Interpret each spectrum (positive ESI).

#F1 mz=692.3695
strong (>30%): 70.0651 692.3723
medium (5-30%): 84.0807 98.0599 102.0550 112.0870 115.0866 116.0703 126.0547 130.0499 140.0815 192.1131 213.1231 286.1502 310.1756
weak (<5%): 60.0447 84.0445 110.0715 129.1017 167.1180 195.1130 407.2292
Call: Ion C31H50N9O9+, likely [M+H]+ of C31H49N9O9; structure open. Class: Polypeptides. Confidence 0.93. Retention 3.3 min.
Peak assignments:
m/z 692.3723 C31H50N9O9+ precursor
m/z 310.1756 C15H24N3O4+
m/z 213.1231 C10H17N2O3+
m/z 192.1131 C10H14N3O+
m/z 140.0815 C6H10N3O+
m/z 130.0499 C5H8NO3+
m/z 126.0547 C6H8NO2+
m/z 116.0703 C5H10NO2+
m/z 115.0866 C5H11N2O+
m/z 112.0870 C5H10N3+
m/z 102.0550 C4H8NO2+
m/z 98.0599 C5H8NO+
m/z 84.0807 C5H10N+
m/z 70.0651 C4H8N+
m/z 60.0447 C2H6NO+

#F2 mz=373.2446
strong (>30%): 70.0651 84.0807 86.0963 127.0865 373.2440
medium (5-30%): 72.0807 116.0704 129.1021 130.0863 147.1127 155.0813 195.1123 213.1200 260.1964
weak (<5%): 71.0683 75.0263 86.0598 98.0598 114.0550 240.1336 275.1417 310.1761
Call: Ion C17H33N4O5+, likely [M+H]+ of C17H32N4O5; structure open. Class: Polypeptides. Confidence 0.94. Retention 3.2 min.
Peak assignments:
m/z 373.2440 C17H33N4O5+ precursor
m/z 310.1761 C15H24N3O4+ loss of C2H9NO
m/z 260.1964 C12H26N3O3+
m/z 213.1200 C5H17N4O5+
m/z 195.1123 C10H15N2O2+
m/z 155.0813 C7H11N2O2+
m/z 147.1127 C6H15N2O2+
m/z 130.0863 C6H12NO2+
m/z 129.1021 C6H13N2O+
m/z 127.0865 C6H11N2O+
m/z 116.0704 C5H10NO2+
m/z 98.0598 C5H8NO+
m/z 86.0963 C5H12N+
m/z 84.0807 C5H10N+
m/z 72.0807 C4H10N+
m/z 70.0651 C4H8N+

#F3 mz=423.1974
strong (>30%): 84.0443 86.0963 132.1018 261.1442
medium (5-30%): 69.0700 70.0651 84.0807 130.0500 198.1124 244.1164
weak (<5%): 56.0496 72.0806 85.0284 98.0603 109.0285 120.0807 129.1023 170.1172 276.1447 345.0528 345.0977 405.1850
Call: Ion C17H31N2O10+, likely [M+H]+ of C17H30N2O10; structure open. Class: Carboxylic acids and derivatives. Confidence 0.97. Retention 3.1 min.
Peak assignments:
m/z 261.1442 C11H21N2O5+
m/z 198.1124 C10H16NO3+
m/z 132.1018 C6H14NO2+
m/z 130.0500 C5H8NO3+
m/z 86.0963 C5H12N+
m/z 84.0807 C5H10N+
m/z 84.0443 C4H6NO+
m/z 70.0651 C4H8N+
m/z 69.0700 C5H9+

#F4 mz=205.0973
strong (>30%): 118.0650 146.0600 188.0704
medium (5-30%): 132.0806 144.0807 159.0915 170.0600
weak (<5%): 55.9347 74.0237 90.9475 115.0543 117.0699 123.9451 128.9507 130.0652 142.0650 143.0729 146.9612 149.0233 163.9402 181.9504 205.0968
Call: Level 2: Tryptophan | C11H12N2O2 | [M+H]+ | NC(Cc1c[nH]c2ccccc12)C(=O)O Stereochemistry is not determined. Class: Organoheterocyclic compounds / Indoles and derivatives. Retention 3.0 min.
Peak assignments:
m/z 205.0968 C11H13N2O2+ precursor
m/z 188.0704 C11H10NO2+ loss of NH3
m/z 170.0600 C11H8NO+ loss of H2O + NH3
m/z 159.0915 C10H11N2+ tryptophan immonium
m/z 146.0600 C9H8NO+ loss of C2H5NO
m/z 144.0807 C10H10N+ loss of CH3NO2
m/z 142.0650 C10H8N+ loss of CH5NO2
m/z 132.0806 C9H10N+ (piece *Cc1c[nH]c2ccccc12)
m/z 130.0652 C9H8N+ indolylmethyl (quinolinium)
m/z 118.0650 C8H8N+ (piece *c1c[nH]c2ccccc12)
m/z 117.0699 C9H9+ loss of C2H4N2O2
m/z 115.0543 C9H7+ loss of C2H6N2O2
m/z 74.0237 C2H4NO2+

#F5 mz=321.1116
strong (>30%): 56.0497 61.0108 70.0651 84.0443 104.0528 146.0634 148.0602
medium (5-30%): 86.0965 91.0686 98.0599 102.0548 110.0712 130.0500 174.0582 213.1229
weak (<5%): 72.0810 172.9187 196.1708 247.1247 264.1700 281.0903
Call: Ion C12H21N2O6S+, likely [M+H]+ of C12H20N2O6S; structure open. Class: Carboxylic acids and derivatives. Confidence 0.99. Retention 3.2 min.
Peak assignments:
m/z 213.1229 C10H17N2O3+
m/z 174.0582 C7H12NO2S+
m/z 148.0602 C5H10NO4+
m/z 146.0634 C6H12NOS+
m/z 130.0500 C5H8NO3+
m/z 104.0528 C4H10NS+
m/z 102.0548 C4H8NO2+
m/z 98.0599 C5H8NO+
m/z 86.0965 C5H12N+
m/z 84.0443 C4H6NO+
m/z 70.0651 C4H8N+
m/z 61.0108 C2H5S+
m/z 56.0497 C3H6N+
Chance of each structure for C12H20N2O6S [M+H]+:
CSCCC(NC(C)=O)C(=O)NC(CCC(=O)O)C(=O)O (in silico) 0.23
something else 0.77

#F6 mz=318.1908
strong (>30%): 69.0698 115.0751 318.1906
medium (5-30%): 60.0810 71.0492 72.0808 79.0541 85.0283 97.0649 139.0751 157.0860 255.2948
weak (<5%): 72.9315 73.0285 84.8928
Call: Fragments are those of a acylcarnitine. Mass fits CAR 8:1;O2, C15H27NO6, as [M+H]+. The places of the oxygens and of any double bond are not determined. Retention 2.7 min.
Peak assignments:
m/z 318.1906 C15H28NO6+ precursor
m/z 157.0860 C8H13O3+
m/z 139.0751 C8H11O2+
m/z 115.0751 C6H11O2+
m/z 97.0649 C6H9O+
m/z 85.0283 C4H5O2+
m/z 79.0541 C6H7+
m/z 73.0285 C3H5O2+
m/z 72.0808 C4H10N+
m/z 71.0492 C4H7O+
m/z 69.0698 C5H9+
m/z 60.0810 C3H10N+

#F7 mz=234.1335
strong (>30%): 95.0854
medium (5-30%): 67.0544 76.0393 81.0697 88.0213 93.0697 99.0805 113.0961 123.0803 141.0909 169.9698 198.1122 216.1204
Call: Ion C10H20NO5+, likely [M+H]+ of C10H19NO5; structure open. Class: Carboxylic acids and derivatives. Confidence 0.98. Retention 2.7 min.
Peak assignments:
m/z 198.1122 C10H16NO3+ loss of 2 H2O
m/z 141.0909 C8H13O2+ loss of C2H7NO3
m/z 123.0803 C8H11O+
m/z 113.0961 C7H13O+
m/z 99.0805 C6H11O+
m/z 95.0854 C7H11+
m/z 93.0697 C7H9+
m/z 81.0697 C6H9+
m/z 76.0393 C2H6NO2+
m/z 67.0544 C5H7+
Chance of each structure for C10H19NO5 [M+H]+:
O=C(O)CNC(=O)CC(O)CCCCCO (in silico) 0.10
CC(O)CCCC(O)CC(=O)NCC(=O)O (in silico) 0.04
something else 0.86

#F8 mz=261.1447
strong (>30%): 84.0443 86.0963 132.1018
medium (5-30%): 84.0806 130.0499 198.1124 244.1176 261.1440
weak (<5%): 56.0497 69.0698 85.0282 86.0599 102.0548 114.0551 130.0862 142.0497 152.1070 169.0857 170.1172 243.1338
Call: [M+H]+ of gamma-Glutamylleucine (C11H20N2O5); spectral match. CC(C)CC(NC(=O)CCC(N)C(=O)O)C(=O)O A positional isomer or stereoisomer could give the same spectrum. Belongs to Organic acids and derivatives > Carboxylic acids and derivatives. Retention 3.3 min.
Peak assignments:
m/z 261.1440 C11H21N2O5+ precursor
m/z 244.1176 C11H18NO5+ loss of NH3
m/z 243.1338 C11H19N2O4+ loss of H2O
m/z 198.1124 C10H16NO3+ loss of CH5NO2
m/z 170.1172 C9H16NO2+ loss of C2H5NO3
m/z 169.0857 C9H13O3+ loss of C2H8N2O2
m/z 152.1070 C9H14NO+
m/z 142.0497 C6H8NO3+
m/z 132.1018 C6H14NO2+
m/z 130.0499 C5H8NO3+
m/z 102.0548 C4H8NO2+
m/z 86.0963 C5H12N+
m/z 86.0599 C4H8NO+
m/z 84.0443 C4H6NO+
m/z 56.0497 C3H6N+

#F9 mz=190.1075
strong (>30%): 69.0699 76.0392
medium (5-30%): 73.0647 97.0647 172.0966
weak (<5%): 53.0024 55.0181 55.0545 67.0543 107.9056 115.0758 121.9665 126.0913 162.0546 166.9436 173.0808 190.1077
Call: Ion formula C8H16NO4+; adduct and structure open. Class: Carboxylic acids and derivatives. Confidence 1.00. Retention 3.1 min.
Peak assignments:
m/z 190.1077 C8H16NO4+ precursor
m/z 172.0966 C8H14NO3+ loss of H2O
m/z 97.0647 C6H9O+ loss of C2H7NO3
m/z 76.0392 C2H6NO2+
m/z 73.0647 C4H9O+
m/z 69.0699 C5H9+

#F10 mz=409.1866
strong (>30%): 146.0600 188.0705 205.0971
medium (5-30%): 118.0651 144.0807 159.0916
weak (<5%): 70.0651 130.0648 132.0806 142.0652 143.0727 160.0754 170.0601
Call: Ion formula C22H25N4O4+; adduct and structure open. Class: Indoles and derivatives. Confidence 1.00. Retention 2.8 min.
Peak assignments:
m/z 205.0971 C11H13N2O2+
m/z 188.0705 C11H10NO2+
m/z 170.0601 C11H8NO+
m/z 159.0916 C10H11N2+
m/z 146.0600 C9H8NO+
m/z 144.0807 C10H10N+
m/z 132.0806 C9H10N+
m/z 118.0651 C8H8N+
Chance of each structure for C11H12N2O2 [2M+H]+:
Tryptophan, NC(Cc1c[nH]c2ccccc12)C(=O)O 0.30
something else 0.70

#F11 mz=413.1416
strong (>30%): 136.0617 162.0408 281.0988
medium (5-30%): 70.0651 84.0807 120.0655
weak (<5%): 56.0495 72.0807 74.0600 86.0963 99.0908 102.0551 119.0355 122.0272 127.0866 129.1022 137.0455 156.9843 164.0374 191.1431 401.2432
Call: Formula C15H20N6O8, ion [M+H]+. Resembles N6-Threonylcarbamoyladenosine (CC(O)C(NC(=O)Nc1ncnc2c1ncn2C1OC(CO)C(O)C1O)C(=O)O) but not peak for peak; possibly an isomer. Compound class: Nucleosides, nucleotides, and analogues > Purine nucleosides. Retention 3.3 min.
Peak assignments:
m/z 281.0988 C10H13N6O4+
m/z 162.0408 C6H4N5O+
m/z 136.0617 C5H6N5+
m/z 120.0655 C4H10NO3+
m/z 119.0355 C5H3N4+
m/z 102.0551 C4H8NO2+
m/z 74.0600 C3H8NO+

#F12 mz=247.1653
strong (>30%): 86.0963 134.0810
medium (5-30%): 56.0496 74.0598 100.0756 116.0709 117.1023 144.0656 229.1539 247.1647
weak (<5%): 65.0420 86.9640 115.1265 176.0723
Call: Ion C11H23N2O4+, likely [M+H]+ of C11H22N2O4; structure open. Class: Carboxylic acids and derivatives. Confidence 0.98. Retention 3.3 min.
Peak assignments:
m/z 247.1647 C11H23N2O4+ precursor
m/z 229.1539 C11H21N2O3+ loss of H2O
m/z 144.0656 C6H10NO3+
m/z 134.0810 C5H12NO3+
m/z 117.1023 C5H13N2O+
m/z 116.0709 C5H10NO2+
m/z 100.0756 C5H10NO+
m/z 86.0963 C5H12N+
m/z 74.0598 C3H8NO+
m/z 56.0496 C3H6N+
Chance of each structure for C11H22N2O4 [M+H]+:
CCC(C)C(N)C(=O)NC(C(=O)OC)C(C)O (in silico) 0.10
something else 0.90

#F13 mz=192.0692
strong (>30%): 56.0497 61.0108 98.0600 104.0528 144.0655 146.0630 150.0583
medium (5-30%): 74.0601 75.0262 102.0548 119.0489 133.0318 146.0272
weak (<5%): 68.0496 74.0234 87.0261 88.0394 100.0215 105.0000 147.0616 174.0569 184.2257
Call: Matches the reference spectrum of N-acetyl-dl-methionine. Formula C7H13NO3S, ion [M+H]+, structure OC(=O)C(CCSC)NC(C)=O. Alternative with the same formula: CCCC(=O)NC(CS)C(=O)O. (Organic acids and derivatives / Carboxylic acids and derivatives). Retention 3.2 min.
Peak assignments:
m/z 150.0583 C5H12NO2S+ loss of C2H2O
m/z 146.0630 C6H12NOS+ loss of CH2O2
m/z 144.0655 C6H10NO3+ loss of CH4S
m/z 133.0318 C5H9O2S+ loss of C2H5NO
m/z 104.0528 C4H10NS+ loss of C3H4O3
m/z 102.0548 C4H8NO2+ loss of C3H6OS
m/z 98.0600 C5H8NO+ loss of C2H6O2S
m/z 87.0261 C4H7S+
m/z 74.0601 C3H8NO+
m/z 74.0234 C2H4NO2+
m/z 68.0496 C4H6N+
m/z 61.0108 C2H5S+
m/z 56.0497 C3H6N+

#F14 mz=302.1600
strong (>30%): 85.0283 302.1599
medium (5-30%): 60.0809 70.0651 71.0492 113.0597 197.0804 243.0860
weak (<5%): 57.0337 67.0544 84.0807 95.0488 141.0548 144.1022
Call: Fragments are those of a acylcarnitine. Mass fits CAR 7:2;O2, C14H23NO6, as [M+H]+. Retention 3.0 min.
Peak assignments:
m/z 302.1599 C14H24NO6+ precursor
m/z 243.0860 C11H15O6+ loss of C3H9N
m/z 197.0804 C10H13O4+
m/z 144.1022 C7H14NO2+
m/z 141.0548 C7H9O3+
m/z 113.0597 C6H9O2+
m/z 85.0283 C4H5O2+
m/z 84.0807 C5H10N+
m/z 71.0492 C4H7O+
m/z 70.0651 C4H8N+
m/z 60.0809 C3H10N+
m/z 57.0337 C3H5O+

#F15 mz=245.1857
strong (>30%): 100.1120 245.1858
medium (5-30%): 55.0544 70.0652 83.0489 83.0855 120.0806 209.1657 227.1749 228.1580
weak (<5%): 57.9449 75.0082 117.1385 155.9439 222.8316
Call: Ion C12H25N2O3+, likely [M+H]+ of C12H24N2O3; structure open. Confidence 0.83. Retention 2.7 min.
Peak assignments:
m/z 245.1858 C12H25N2O3+ precursor
m/z 227.1749 C12H23N2O2+ loss of H2O
m/z 120.0806 C8H10N+
m/z 117.1385 C6H17N2+
m/z 100.1120 C6H14N+
m/z 83.0855 C6H11+
m/z 83.0489 C5H7O+
m/z 70.0652 C4H8N+
m/z 55.0544 C4H7+
Chance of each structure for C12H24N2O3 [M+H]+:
6-(6-aminohexylamino)-6-oxohexanoic acid, NCCCCCCNC(=O)CCCCC(=O)O (in silico) 0.20
something else 0.80

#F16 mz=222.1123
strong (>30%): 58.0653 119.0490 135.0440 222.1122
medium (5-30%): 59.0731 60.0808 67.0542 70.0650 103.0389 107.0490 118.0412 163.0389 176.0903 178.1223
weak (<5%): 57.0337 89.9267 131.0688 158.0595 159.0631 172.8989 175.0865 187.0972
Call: Ion formula C12H16NO3+; adduct and structure open. Confidence 1.00. Retention 2.9 min.
Peak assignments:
m/z 222.1122 C12H16NO3+ precursor
m/z 178.1223 C11H16NO+ loss of CO2
m/z 163.0389 C9H7O3+ loss of C3H9N
m/z 158.0595 C10H8NO+ loss of C2H8O2
m/z 135.0440 C8H7O2+ loss of C4H9NO
m/z 119.0490 C8H7O+
m/z 118.0412 C8H6O+•
m/z 107.0490 C7H7O+
m/z 103.0389 C4H7O3+
m/z 70.0650 C4H8N+
m/z 67.0542 C5H7+
m/z 60.0808 C3H10N+
m/z 58.0653 C3H8N+
m/z 57.0337 C3H5O+

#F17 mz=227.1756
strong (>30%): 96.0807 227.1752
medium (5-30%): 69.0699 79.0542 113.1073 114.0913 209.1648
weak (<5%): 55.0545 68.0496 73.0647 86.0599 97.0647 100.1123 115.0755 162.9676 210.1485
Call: Ion formula C12H23N2O2+; adduct and structure open. Confidence 0.99. Retention 3.1 min.
Peak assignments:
m/z 227.1752 C12H23N2O2+ precursor
m/z 209.1648 C12H21N2O+ loss of H2O
m/z 115.0755 C6H11O2+
m/z 114.0913 C6H12NO+
m/z 113.1073 C6H13N2+
m/z 97.0647 C6H9O+
m/z 96.0807 C6H10N+
m/z 79.0542 C6H7+
m/z 69.0699 C5H9+

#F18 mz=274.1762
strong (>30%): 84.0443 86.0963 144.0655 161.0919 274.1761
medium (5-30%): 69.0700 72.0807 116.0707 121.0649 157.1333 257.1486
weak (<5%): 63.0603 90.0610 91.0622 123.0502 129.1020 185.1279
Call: Ion C12H24N3O4+, likely [M+H]+ of C12H23N3O4; structure open. Class: Carboxylic acids and derivatives. Confidence 0.98. Retention 3.2 min.
Peak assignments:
m/z 274.1761 C12H24N3O4+ precursor
m/z 257.1486 C12H21N2O4+ loss of NH3
m/z 185.1279 C9H17N2O2+ loss of C3H7NO2
m/z 161.0919 C6H13N2O3+
m/z 157.1333 C8H17N2O+
m/z 144.0655 C6H10NO3+
m/z 129.1020 C6H13N2O+
m/z 121.0649 C8H9O+
m/z 116.0707 C5H10NO2+
m/z 86.0963 C5H12N+
m/z 84.0443 C4H6NO+
m/z 72.0807 C4H10N+
m/z 69.0700 C5H9+
Chance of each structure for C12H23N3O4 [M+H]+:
COC(=O)C(CCC(N)=O)NC(=O)C(N)CC(C)C (in silico) 0.13
CCC(C)C(N)C(=O)NC(CCC(N)=O)C(=O)OC (in silico) 0.05
something else 0.82

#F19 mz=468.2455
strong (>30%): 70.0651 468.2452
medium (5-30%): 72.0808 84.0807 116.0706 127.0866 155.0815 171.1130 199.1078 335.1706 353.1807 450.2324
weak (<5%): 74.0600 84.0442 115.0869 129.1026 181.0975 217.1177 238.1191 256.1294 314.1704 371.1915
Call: Ion C21H34N5O7+, likely [M+H]+ of C21H33N5O7; structure open. Class: Polypeptides. Confidence 0.98. Retention 3.1 min.
Peak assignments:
m/z 468.2452 C21H34N5O7+ precursor
m/z 353.1807 C16H25N4O5+
m/z 335.1706 C16H23N4O4+
m/z 238.1191 C11H16N3O3+
m/z 199.1078 C9H15N2O3+
m/z 171.1130 C8H15N2O2+
m/z 155.0815 C7H11N2O2+
m/z 127.0866 C6H11N2O+
m/z 116.0706 C5H10NO2+
m/z 84.0807 C5H10N+
m/z 72.0808 C4H10N+
m/z 70.0651 C4H8N+
Chance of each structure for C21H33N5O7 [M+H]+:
CC(O)C(NC(=O)C1CCCN1C(=O)CNC(=O)C1CCCN1)C(=O)N1CCCC1C(=O)O (in silico) 0.19
something else 0.81

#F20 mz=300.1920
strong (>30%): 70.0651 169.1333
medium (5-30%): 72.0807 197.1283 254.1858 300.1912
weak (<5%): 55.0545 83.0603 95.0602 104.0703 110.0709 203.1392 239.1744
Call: Ion C14H26N3O4+, likely [M+H]+ of C14H25N3O4; structure open. Class: Carboxylic acids and derivatives. Confidence 0.96. Retention 3.3 min.
Peak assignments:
m/z 300.1912 C14H26N3O4+ precursor
m/z 254.1858 C13H24N3O2+ loss of CH2O2
m/z 203.1392 C9H19N2O3+ loss of C5H7NO
m/z 197.1283 C10H17N2O2+
m/z 169.1333 C9H17N2O+
m/z 110.0709 C5H8N3+
m/z 72.0807 C4H10N+
m/z 70.0651 C4H8N+

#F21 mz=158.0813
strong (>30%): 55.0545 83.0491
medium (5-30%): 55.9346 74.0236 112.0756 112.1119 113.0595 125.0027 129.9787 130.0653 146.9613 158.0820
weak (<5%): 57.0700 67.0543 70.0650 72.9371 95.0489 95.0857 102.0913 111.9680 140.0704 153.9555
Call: Ion C7H12NO3+, likely [M+H]+ of C7H11NO3; structure open. Confidence 0.75. Retention 3.0 min.
Peak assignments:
m/z 158.0820 C7H12NO3+ precursor
m/z 140.0704 C7H10NO2+ loss of H2O
m/z 113.0595 C6H9O2+ loss of CH3NO
m/z 112.0756 C6H10NO+ loss of CH2O2
m/z 102.0913 C5H12NO+ loss of C2O2
m/z 83.0491 C5H7O+ loss of C2H5NO2
m/z 74.0236 C2H4NO2+ loss of C5H8O
m/z 70.0650 C4H8N+ loss of C3H4O3
m/z 55.0545 C4H7+
Chance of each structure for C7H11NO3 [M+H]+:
CC(C)=CC(=O)NCC(=O)O 0.06
Tiglylglycine, CC=C(C)C(=O)NCC(=O)O 0.04
something else 0.90

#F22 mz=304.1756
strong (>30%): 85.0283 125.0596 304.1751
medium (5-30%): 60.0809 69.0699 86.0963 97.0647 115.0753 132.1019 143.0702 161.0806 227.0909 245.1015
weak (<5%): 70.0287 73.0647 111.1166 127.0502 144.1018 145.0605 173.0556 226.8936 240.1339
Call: [M+H]+ of CAR 7:1;O2, C14H25NO6 (rule-based lipid annotation). Retention 3.0 min.
Peak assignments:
m/z 304.1751 C14H26NO6+ precursor
m/z 245.1015 C11H17O6+ loss of C3H9N
m/z 227.0909 C11H15O5+ loss of C3H11NO
m/z 161.0806 C7H13O4+
m/z 144.1018 C7H14NO2+
m/z 143.0702 C7H11O3+
m/z 132.1019 C6H14NO2+
m/z 125.0596 C7H9O2+
m/z 115.0753 C6H11O2+
m/z 97.0647 C6H9O+
m/z 86.0963 C5H12N+
m/z 85.0283 C4H5O2+
m/z 73.0647 C4H9O+
m/z 69.0699 C5H9+
m/z 60.0809 C3H10N+

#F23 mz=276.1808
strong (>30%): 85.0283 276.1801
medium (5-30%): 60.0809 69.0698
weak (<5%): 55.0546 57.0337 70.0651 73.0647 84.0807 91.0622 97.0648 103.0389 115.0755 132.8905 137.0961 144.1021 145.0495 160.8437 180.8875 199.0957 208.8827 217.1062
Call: [M+H]+ of CAR 6:0;O, C13H25NO5 (rule-based lipid annotation). Retention 3.2 min.
Peak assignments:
m/z 276.1801 C13H26NO5+ precursor
m/z 217.1062 C10H17O5+ loss of C3H9N
m/z 145.0495 C6H9O4+
m/z 103.0389 C4H7O3+
m/z 85.0283 C4H5O2+
m/z 69.0698 C5H9+
m/z 60.0809 C3H10N+

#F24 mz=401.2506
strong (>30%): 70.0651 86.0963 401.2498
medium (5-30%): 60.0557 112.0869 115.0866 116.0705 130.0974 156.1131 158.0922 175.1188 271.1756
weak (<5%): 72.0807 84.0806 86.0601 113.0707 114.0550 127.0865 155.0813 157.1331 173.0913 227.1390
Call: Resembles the [M+H]+ spectrum of Pyroglutamylisoleucylarginine (CCC(C)C(NC(=O)C1CCC(=O)N1)C(=O)NC(CCCN=C(N)N)C(=O)O, m/z 399.2350); the precursor differs by +H2. So [M+H]+ of C17H32N6O5. Treat the relationship as a lead only. Retention 3.3 min.
Peak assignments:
m/z 401.2498 C17H33N6O5+ precursor
m/z 271.1756 C12H23N4O3+
m/z 227.1390 C11H19N2O3+
m/z 175.1188 C6H15N4O2+
m/z 158.0922 C6H12N3O2+
m/z 156.1131 C7H14N3O+
m/z 130.0974 C5H12N3O+
m/z 116.0705 C5H10NO2+
m/z 115.0866 C5H11N2O+
m/z 113.0707 C5H9N2O+
m/z 112.0869 C5H10N3+
m/z 86.0963 C5H12N+
m/z 86.0601 C4H8NO+
m/z 84.0806 C5H10N+
m/z 72.0807 C4H10N+
m/z 70.0651 C4H8N+

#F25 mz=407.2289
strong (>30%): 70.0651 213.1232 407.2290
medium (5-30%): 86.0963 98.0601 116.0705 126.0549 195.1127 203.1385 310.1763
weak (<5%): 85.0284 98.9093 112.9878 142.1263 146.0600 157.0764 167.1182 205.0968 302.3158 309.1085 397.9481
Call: Ion C20H31N4O5+, likely [M+H]+ of C20H30N4O5; structure open. Confidence 0.98. Retention 2.9 min.
Peak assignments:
m/z 407.2290 C20H31N4O5+ precursor
m/z 310.1763 C15H24N3O4+ loss of C5H7NO
m/z 213.1232 C10H17N2O3+
m/z 203.1385 C9H19N2O3+
m/z 195.1127 C10H15N2O2+
m/z 126.0549 C6H8NO2+
m/z 116.0705 C5H10NO2+
m/z 98.0601 C5H8NO+
m/z 86.0963 C5H12N+
m/z 70.0651 C4H8N+
Chance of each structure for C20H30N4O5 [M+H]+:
O=C(O)C1CCCN1C(=O)C1CCCN1C(=O)C1CCCN1C(=O)C1CCCN1 (in silico) 0.22
O=C(OC(=O)C1CCCN1C(=O)C1CCCN1)C1CCCN1C(=O)C1CCCN1 0.03
something else 0.75

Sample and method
Source: Mus musculus
MS platform: Q Exactive
Extract: 70% methanol
Material: kidney
Genotype: Baat knockout
Study: BAAT knockout mouse metabolome
Tags: Mouse, bile acid, BAAT
MassIVE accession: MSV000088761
